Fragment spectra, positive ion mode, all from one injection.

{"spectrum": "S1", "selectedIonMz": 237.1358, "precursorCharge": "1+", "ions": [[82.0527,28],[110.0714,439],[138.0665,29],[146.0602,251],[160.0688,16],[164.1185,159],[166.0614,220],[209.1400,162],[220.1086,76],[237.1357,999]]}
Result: Composition C11H17N4O2+; not identified further. Class: Carboxylic acids and derivatives. RT = 0.9 min.
Peaks: 110.0714 C5H8N3+ | 138.0665 C6H8N3O+ loss of C5H9NO | 146.0602 C9H8NO+ loss of C2H9N3O | 164.1185 C9H14N3+ loss of C2H3NO2 | 166.0614 C7H8N3O2+ loss of C4H9N | 209.1400 C10H17N4O+ loss of CO | 220.1086 C11H14N3O2+ loss of NH3 | 237.1357 C11H17N4O2+ precursor

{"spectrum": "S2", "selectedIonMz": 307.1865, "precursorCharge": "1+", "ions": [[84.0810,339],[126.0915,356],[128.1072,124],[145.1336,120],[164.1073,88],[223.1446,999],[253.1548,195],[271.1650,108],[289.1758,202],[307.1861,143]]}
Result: Likely formula C13H26N2O6 ([M+H]+, ion C13H27N2O6+). Class: Organooxygen compounds. RT = 0.9 min.
Chance of each structure for C13H26N2O6 [M+H]+: CC(=O)NCCCCCNCC(=O)C(O)C(O)C(O)CO (in silico) 18% | CC(=O)NCCCCCNCC1(O)OC(CO)C(O)C1O (in silico) 3% | not listed 79%
Peaks: 84.0810 C5H10N+ | 126.0915 C7H12NO+ | 128.1072 C7H14NO+ | 145.1336 C7H17N2O+ | 164.1073 C10H14NO+ | 223.1446 C12H19N2O2+ loss of CH8O4 | 253.1548 C13H21N2O3+ loss of 3 H2O | 271.1650 C13H23N2O4+ loss of 2 H2O | 289.1758 C13H25N2O5+ loss of H2O | 307.1861 C13H27N2O6+ precursor

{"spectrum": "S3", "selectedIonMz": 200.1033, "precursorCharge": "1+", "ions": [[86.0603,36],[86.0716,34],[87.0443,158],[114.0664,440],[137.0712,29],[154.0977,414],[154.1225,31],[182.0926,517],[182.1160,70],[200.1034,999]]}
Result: Likely formula C8H13N3O3 ([M+H]+, ion C8H14N3O3+). Class: Carboxylic acids and derivatives. RT = 0.9 min.
Chance of each structure for C8H13N3O3 [M+H]+: 4-(2-imino-3-methyl-5-oxoimidazolidin-1-yl)butanoic acid, CN1CC(=O)N(CCCC(=O)O)C1=N 41% | CN1CC(=O)NC1=NCCCC(=O)O (in silico) 5% | not listed 54%
Peaks: 86.0603 C4H8NO+ | 86.0716 C3H8N3+ | 87.0443 C4H7O2+ | 114.0664 C4H8N3O+ loss of C4H6O2 | 137.0712 C7H9N2O+ loss of CH5NO2 | 154.0977 C7H12N3O+ loss of CH2O2 | 182.0926 C8H12N3O2+ loss of H2O | 200.1034 C8H14N3O3+ precursor

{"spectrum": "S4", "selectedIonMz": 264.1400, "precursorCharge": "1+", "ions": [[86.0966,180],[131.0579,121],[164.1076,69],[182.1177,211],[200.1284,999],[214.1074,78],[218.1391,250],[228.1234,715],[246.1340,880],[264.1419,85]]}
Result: Not annotated. RT = 0.9 min

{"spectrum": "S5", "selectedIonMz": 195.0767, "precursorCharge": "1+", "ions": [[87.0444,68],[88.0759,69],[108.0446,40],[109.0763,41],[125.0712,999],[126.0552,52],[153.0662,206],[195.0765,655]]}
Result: Composition C9H11N2O3+; not identified further. RT = 0.9 min.
Peaks: 87.0444 C4H7O2+ | 108.0446 C6H6NO+ loss of C3H5NO2 | 109.0763 C6H9N2+ loss of C3H2O3 | 125.0712 C6H9N2O+ loss of C3H2O2 | 126.0552 C6H8NO2+ loss of C3H3NO | 153.0662 C7H9N2O2+ loss of C2H2O | 195.0765 C9H11N2O3+ precursor

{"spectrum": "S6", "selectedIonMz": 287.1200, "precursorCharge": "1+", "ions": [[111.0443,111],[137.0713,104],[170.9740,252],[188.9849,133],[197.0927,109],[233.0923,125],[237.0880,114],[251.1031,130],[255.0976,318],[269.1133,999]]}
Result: Unknown. RT = 0.9 min

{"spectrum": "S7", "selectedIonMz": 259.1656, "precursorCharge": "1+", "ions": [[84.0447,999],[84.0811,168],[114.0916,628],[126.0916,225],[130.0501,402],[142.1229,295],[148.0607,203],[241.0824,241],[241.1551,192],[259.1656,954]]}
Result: Likely formula C12H22N2O4 ([M+H]+, ion C12H23N2O4+). RT = 0.9 min.
Peaks: 84.0447 C4H6NO+ | 84.0811 C5H10N+ | 114.0916 C6H12NO+ | 126.0916 C7H12NO+ | 130.0501 C5H8NO3+ | 142.1229 C8H16NO+ | 148.0607 C5H10NO4+ | 241.1551 C12H21N2O3+ loss of H2O | 259.1656 C12H23N2O4+ precursor

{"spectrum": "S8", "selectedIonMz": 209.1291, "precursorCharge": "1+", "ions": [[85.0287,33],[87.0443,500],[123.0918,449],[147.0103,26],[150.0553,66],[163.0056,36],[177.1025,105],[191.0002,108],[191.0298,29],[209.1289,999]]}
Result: Composition C11H17N2O2+; not identified further. RT = 0.9 min.
Chance of each structure for C11H17N2O2 [M]+: CC(=O)OCC[n+]1ccc(N(C)C)cc1 (in silico) 13% | CN(C)c1cc[n+](CCCC(=O)O)cc1 (in silico) 3% | not listed 84%
Peaks: 85.0287 C4H5O2+ | 87.0443 C4H7O2+ | 123.0918 C7H11N2+ loss of C4H6O2 | 150.0553 C8H8NO2+ loss of C3H9N | 177.1025 C10H13N2O+ loss of CH4O | 209.1289 C11H17N2O2+ precursor

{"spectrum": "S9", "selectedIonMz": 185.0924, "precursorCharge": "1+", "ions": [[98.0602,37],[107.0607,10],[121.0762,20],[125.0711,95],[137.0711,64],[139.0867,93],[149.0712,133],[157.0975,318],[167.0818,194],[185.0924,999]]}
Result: Composition C8H13N2O3+; not identified further. RT = 0.9 min.
Peaks: 98.0602 C5H8NO+ loss of C3H5NO2 | 121.0762 C7H9N2+ loss of CH2O2 + H2O | 125.0711 C6H9N2O+ loss of C2H4O2 | 137.0711 C7H9N2O+ loss of CH4O2 | 139.0867 C7H11N2O+ loss of CH2O2 | 149.0712 C8H9N2O+ loss of 2 H2O | 157.0975 C7H13N2O2+ loss of CO | 167.0818 C8H11N2O2+ loss of H2O | 185.0924 C8H13N2O3+ precursor

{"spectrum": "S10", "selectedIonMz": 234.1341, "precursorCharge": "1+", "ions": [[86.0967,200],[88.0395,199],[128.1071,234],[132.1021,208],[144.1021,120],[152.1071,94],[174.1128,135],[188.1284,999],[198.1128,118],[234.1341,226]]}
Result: Likely formula C10H19NO5 ([M+H]+, ion C10H20NO5+). Class: Carboxylic acids and derivatives. RT = 0.9 min.
Chance of each structure for C10H19NO5 [M+H]+: CC(C)CC(NCC(O)CC(=O)O)C(=O)O (in silico) 16% | CC(C)CC(NCCC(O)C(=O)O)C(=O)O 11% | not listed 73%
Peaks: 86.0967 C5H12N+ | 88.0395 C3H6NO2+ | 128.1071 C7H14NO+ | 132.1021 C6H14NO2+ | 144.1021 C7H14NO2+ loss of C3H6O3 | 152.1071 C9H14NO+ loss of CH6O4 | 174.1128 C8H16NO3+ loss of C2H4O2 | 188.1284 C9H18NO3+ loss of CH2O2 | 198.1128 C10H16NO3+ loss of 2 H2O | 234.1341 C10H20NO5+ precursor

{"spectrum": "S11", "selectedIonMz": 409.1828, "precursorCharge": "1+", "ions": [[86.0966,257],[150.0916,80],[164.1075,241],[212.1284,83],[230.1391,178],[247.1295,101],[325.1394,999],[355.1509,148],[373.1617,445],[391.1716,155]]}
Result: Likely formula C16H28N2O10 ([M+H]+, ion C16H29N2O10+). Class: Carboxylic acids and derivatives. RT = 0.9 min.
Chance of each structure for C16H28N2O10 [M+H]+: N-(1-deoxyfructos-1-yl)-isoleucyl-aspartate, CCC(C)C(NCC1(O)OCC(O)C(O)C1O)C(=O)NC(CC(=O)O)C(=O)O 24% | CC(C)CC(NCC(=O)C(O)C(O)C(O)CO)C(=O)NC(CC(=O)O)C(=O)O (in silico) 4% | not listed 72%
Peaks: 86.0966 C5H12N+ | 150.0916 C9H12NO+ | 164.1075 C10H14NO+ | 212.1284 C11H18NO3+ | 230.1391 C11H20NO4+ | 247.1295 C10H19N2O5+ | 325.1394 C15H21N2O6+ loss of CH8O4 | 355.1509 C16H23N2O7+ loss of 3 H2O | 373.1617 C16H25N2O8+ loss of 2 H2O | 391.1716 C16H27N2O9+ loss of H2O

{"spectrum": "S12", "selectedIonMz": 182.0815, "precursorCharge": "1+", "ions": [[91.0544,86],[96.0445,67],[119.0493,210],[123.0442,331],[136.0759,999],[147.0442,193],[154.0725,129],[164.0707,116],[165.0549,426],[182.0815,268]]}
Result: C9H11NO3, seen as [M+H]+. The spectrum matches Tyrosine, NC(Cc1ccc(O)cc1)C(=O)O (MSI level 2). Compound class: Organic acids and derivatives > Carboxylic acids and derivatives. RT = 0.9 min.
Peaks: 91.0544 C7H7+ loss of C2H5NO3 | 119.0493 C8H7O+ loss of CH5NO2 | 123.0442 C7H7O2+ loss of C2H5NO | 136.0759 C8H10NO+ loss of CH2O2 | 147.0442 C9H7O2+ loss of H2O + NH3 | 165.0549 C9H9O3+ loss of NH3 | 182.0815 C9H12NO3+ precursor

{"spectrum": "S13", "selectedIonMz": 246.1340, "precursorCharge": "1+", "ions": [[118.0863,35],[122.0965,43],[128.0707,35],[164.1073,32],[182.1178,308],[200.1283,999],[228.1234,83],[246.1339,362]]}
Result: Composition C11H20NO5+; not identified further. Class: Carboxylic acids and derivatives. RT = 1.0 min.
Peaks: 122.0965 C8H12N+ | 182.1178 C10H16NO2+ loss of CH2O2 + H2O | 200.1283 C10H18NO3+ loss of CH2O2 | 228.1234 C11H18NO4+ loss of H2O | 246.1339 C11H20NO5+ precursor

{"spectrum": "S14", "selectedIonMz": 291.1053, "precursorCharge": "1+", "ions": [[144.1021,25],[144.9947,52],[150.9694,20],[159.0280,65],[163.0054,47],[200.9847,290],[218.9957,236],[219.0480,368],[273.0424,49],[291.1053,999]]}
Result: Unassigned. RT = 1.0 min

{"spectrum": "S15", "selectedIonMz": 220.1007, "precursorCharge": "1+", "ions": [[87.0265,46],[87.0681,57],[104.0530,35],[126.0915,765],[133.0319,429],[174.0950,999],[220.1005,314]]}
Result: Likely formula C9H17NO3S ([M+H]+, ion C9H18NO3S+). Class: Carboxylic acids and derivatives. RT = 1.0 min.
Chance of each structure for C9H17NO3S [M+H]+: CSCCC(NC(C)C(C)=O)C(=O)O (in silico) 17% | 4-methylsulfanyl-2-(2-oxobutylamino)butanoic acid, CCC(=O)CNC(CCSC)C(=O)O 5% | not listed 78%
Peaks: 87.0265 C4H7S+ | 126.0915 C7H12NO+ loss of C2H6O2S | 133.0319 C5H9O2S+ loss of C4H9NO | 174.0950 C8H16NOS+ loss of CH2O2 | 220.1005 C9H18NO3S+ precursor

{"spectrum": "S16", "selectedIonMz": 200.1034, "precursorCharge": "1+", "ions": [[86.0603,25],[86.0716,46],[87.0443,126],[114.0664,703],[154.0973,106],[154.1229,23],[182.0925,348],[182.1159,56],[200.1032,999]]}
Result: Likely formula C8H13N3O3 ([M+H]+, ion C8H14N3O3+). Class: Carboxylic acids and derivatives. RT = 1.0 min.
Chance of each structure for C8H13N3O3 [M+H]+: 4-(2-imino-3-methyl-5-oxoimidazolidin-1-yl)butanoic acid, CN1CC(=O)N(CCCC(=O)O)C1=N 41% | CN1CC(=O)NC1=NCCCC(=O)O (in silico) 5% | not listed 54%
Peaks: 86.0716 C3H8N3+ | 87.0443 C4H7O2+ | 114.0664 C4H8N3O+ loss of C4H6O2 | 154.0973 C7H12N3O+ loss of CH2O2 | 182.0925 C8H12N3O2+ loss of H2O | 200.1032 C8H14N3O3+ precursor

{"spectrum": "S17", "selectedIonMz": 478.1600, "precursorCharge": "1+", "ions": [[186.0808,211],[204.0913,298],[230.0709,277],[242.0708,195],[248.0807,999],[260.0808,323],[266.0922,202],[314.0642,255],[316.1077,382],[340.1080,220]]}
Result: Not annotated. RT = 1.0 min

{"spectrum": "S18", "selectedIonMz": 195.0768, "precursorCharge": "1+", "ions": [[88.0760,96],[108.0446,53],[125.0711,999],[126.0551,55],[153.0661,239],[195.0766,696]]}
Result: Composition C9H11N2O3+; not identified further. RT = 1.0 min.
Peaks: 108.0446 C6H6NO+ loss of C3H5NO2 | 125.0711 C6H9N2O+ loss of C3H2O2 | 126.0551 C6H8NO2+ loss of C3H3NO | 153.0661 C7H9N2O2+ loss of C2H2O | 195.0766 C9H11N2O3+ precursor

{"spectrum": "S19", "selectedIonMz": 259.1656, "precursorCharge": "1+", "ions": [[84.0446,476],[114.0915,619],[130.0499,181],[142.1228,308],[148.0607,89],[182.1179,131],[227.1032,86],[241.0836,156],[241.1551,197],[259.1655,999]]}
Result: Likely formula C12H22N2O4 ([M+H]+, ion C12H23N2O4+). RT = 1.0 min.
Peaks: 84.0446 C4H6NO+ | 114.0915 C6H12NO+ | 130.0499 C5H8NO3+ | 142.1228 C8H16NO+ | 148.0607 C5H10NO4+ | 182.1179 C10H16NO2+ loss of C2H7NO2 | 241.1551 C12H21N2O3+ loss of H2O | 259.1655 C12H23N2O4+ precursor

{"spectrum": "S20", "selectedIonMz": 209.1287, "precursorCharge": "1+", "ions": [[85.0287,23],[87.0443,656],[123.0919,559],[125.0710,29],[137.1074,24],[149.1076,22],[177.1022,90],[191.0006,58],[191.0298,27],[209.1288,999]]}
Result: Composition C11H17N2O2+; not identified further. RT = 1.0 min.
Peaks: 87.0443 C4H7O2+ | 123.0919 C7H11N2+ loss of C4H6O2 | 125.0710 C6H9N2O+ loss of C5H8O | 177.1022 C10H13N2O+ loss of CH4O | 209.1288 C11H17N2O2+ precursor

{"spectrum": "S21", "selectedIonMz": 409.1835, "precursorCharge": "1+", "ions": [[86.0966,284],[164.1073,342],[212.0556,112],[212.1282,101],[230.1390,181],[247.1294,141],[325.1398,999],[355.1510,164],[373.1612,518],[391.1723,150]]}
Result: Likely formula C16H28N2O10 ([M+H]+, ion C16H29N2O10+). Class: Carboxylic acids and derivatives. RT = 1.0 min.
Chance of each structure for C16H28N2O10 [M+H]+: N-(1-deoxyfructos-1-yl)-isoleucyl-aspartate, CCC(C)C(NCC1(O)OCC(O)C(O)C1O)C(=O)NC(CC(=O)O)C(=O)O 24% | CC(C)CC(NCC(=O)C(O)C(O)C(O)CO)C(=O)NC(CC(=O)O)C(=O)O (in silico) 4% | not listed 72%
Peaks: 86.0966 C5H12N+ | 164.1073 C10H14NO+ | 212.0556 C9H10NO5+ | 212.1282 C11H18NO3+ | 230.1390 C11H20NO4+ | 247.1294 C10H19N2O5+ | 325.1398 C15H21N2O6+ loss of CH8O4 | 355.1510 C16H23N2O7+ loss of 3 H2O | 373.1612 C16H25N2O8+ loss of 2 H2O | 391.1723 C16H27N2O9+ loss of H2O

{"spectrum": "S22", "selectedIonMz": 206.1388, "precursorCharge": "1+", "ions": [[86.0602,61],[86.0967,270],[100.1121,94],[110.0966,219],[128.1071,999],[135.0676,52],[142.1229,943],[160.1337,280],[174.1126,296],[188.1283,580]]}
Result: Likely formula C9H19NO4 ([M+H]+, ion C9H20NO4+). Class: Carboxylic acids and derivatives. RT = 1.0 min.
Chance of each structure for C9H19NO4 [M+H]+: CC(C)CC(NC(C)C(O)O)C(=O)O 24% | not listed 76%
Peaks: 86.0602 C4H8NO+ | 86.0967 C5H12N+ | 100.1121 C6H14N+ | 110.0966 C7H12N+ loss of C2H8O4 | 128.1071 C7H14NO+ loss of C2H6O3 | 142.1229 C8H16NO+ loss of CH2O2 + H2O | 160.1337 C8H18NO2+ loss of CH2O2 | 174.1126 C8H16NO3+ loss of CH4O | 188.1283 C9H18NO3+ loss of H2O

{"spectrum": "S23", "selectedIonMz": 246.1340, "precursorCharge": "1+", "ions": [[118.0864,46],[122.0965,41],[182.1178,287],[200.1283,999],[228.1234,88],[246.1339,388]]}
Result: Likely formula C11H19NO5 ([M+H]+, ion C11H20NO5+). Class: Carboxylic acids and derivatives. RT = 1.1 min.
Peaks: 118.0864 C5H12NO2+ | 122.0965 C8H12N+ | 182.1178 C10H16NO2+ loss of CH2O2 + H2O | 200.1283 C10H18NO3+ loss of CH2O2 | 228.1234 C11H18NO4+ loss of H2O | 246.1339 C11H20NO5+ precursor

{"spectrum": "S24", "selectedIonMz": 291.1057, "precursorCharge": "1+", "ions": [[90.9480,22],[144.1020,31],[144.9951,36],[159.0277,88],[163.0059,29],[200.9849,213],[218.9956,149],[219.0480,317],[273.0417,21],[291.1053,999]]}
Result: No annotation. RT = 1.1 min

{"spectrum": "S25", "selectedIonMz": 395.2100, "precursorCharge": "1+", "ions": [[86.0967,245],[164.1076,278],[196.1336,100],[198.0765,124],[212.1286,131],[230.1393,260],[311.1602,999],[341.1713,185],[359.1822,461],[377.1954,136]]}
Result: Not annotated. RT = 1.1 min

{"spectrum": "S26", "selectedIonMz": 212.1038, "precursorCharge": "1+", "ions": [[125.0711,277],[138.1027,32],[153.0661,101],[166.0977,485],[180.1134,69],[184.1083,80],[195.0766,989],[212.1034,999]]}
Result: Composition C9H14N3O3+; not identified further. Class: Carboxylic acids and derivatives. RT = 1.1 min.
Peaks: 125.0711 C6H9N2O+ loss of C3H5NO2 | 153.0661 C7H9N2O2+ loss of C2H5NO | 166.0977 C8H12N3O+ loss of CH2O2 | 184.1083 C8H14N3O2+ loss of CO | 195.0766 C9H11N2O3+ loss of NH3 | 212.1034 C9H14N3O3+ precursor

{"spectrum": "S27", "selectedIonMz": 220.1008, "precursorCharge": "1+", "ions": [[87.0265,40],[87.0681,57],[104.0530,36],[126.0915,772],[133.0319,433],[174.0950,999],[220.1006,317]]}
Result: Likely formula C9H17NO3S ([M+H]+, ion C9H18NO3S+). Class: Carboxylic acids and derivatives. RT = 1.1 min.
Chance of each structure for C9H17NO3S [M+H]+: CSCCC(NC(C)C(C)=O)C(=O)O (in silico) 17% | 4-methylsulfanyl-2-(2-oxobutylamino)butanoic acid, CCC(=O)CNC(CCSC)C(=O)O 5% | not listed 78%
Peaks: 87.0265 C4H7S+ | 126.0915 C7H12NO+ loss of C2H6O2S | 133.0319 C5H9O2S+ loss of C4H9NO | 174.0950 C8H16NOS+ loss of CH2O2 | 220.1006 C9H18NO3S+ precursor

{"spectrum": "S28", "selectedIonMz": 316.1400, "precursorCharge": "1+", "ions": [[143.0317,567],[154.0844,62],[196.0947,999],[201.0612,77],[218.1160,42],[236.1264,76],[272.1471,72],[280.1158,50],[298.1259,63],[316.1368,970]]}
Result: Likely formula C12H23NO7 ([M+Na]+, ion C12H23NNaO7+). Class: Carboxylic acids and derivatives. RT = 1.1 min.
Chance of each structure for C12H23NO7 [M+Na]+: CCC(C)C(NC(C=O)C(O)C(O)C(O)CO)C(=O)O (in silico) 13% | CC(C)CC(NC(C=O)C(O)C(O)C(O)CO)C(=O)O 13% | CC(C)CC(NC1OC(CO)C(O)C(O)C1O)C(=O)O 3% | not listed 71%
Peaks: 143.0317 C4H8NaO4+ | 154.0844 C6H13NNaO2+ | 196.0947 C8H15NNaO3+ | 236.1264 C11H19NNaO3+ loss of CH4O4 | 272.1471 C11H23NNaO5+ loss of CO2 | 298.1259 C12H21NNaO6+ loss of H2O | 316.1368 C12H23NNaO7+ precursor

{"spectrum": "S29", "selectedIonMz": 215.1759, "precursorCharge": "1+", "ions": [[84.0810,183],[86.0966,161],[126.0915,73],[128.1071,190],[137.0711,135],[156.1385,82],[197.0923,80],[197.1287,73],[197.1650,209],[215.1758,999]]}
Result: Likely formula C11H22N2O2 ([M+H]+, ion C11H23N2O2+). Class: Carboxylic acids and derivatives. RT = 1.1 min.
Chance of each structure for C11H22N2O2 [M+H]+: CCCC(=O)NCCCCCNC(C)=O (in silico) 9% | CC(=O)NCCCCCNC(C)C(C)=O (in silico) 3% | not listed 88%
Peaks: 84.0810 C5H10N+ | 86.0966 C5H12N+ | 126.0915 C7H12NO+ loss of C4H11NO | 128.1071 C7H14NO+ loss of C4H9NO | 156.1385 C9H18NO+ loss of C2H5NO | 197.1650 C11H21N2O+ loss of H2O | 215.1758 C11H23N2O2+ precursor

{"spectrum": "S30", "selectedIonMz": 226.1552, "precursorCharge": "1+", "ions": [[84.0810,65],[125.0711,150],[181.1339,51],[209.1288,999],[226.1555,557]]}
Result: Likely formula C11H19N3O2 ([M+H]+, ion C11H20N3O2+). Class: Carboxylic acids and derivatives. RT = 1.1 min.
Chance of each structure for C11H19N3O2 [M+H]+: NCCCCC1NC(=O)C2CCCN2C1=O 40% | not listed 60%
Peaks: 84.0810 C5H10N+ | 125.0711 C6H9N2O+ | 181.1339 C10H17N2O+ loss of CH3NO | 209.1288 C11H17N2O2+ loss of NH3 | 226.1555 C11H20N3O2+ precursor

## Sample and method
Sample origin: Fusarium culmorum and Serratia plymuthica
Acquired on: Q-Exactive
Preparation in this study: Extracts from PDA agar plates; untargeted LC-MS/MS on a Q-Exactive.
This injection: treatment: co-culture interaction zone; medium: PDA agar
Study: Fusarium - Serratia Interaction
Accession: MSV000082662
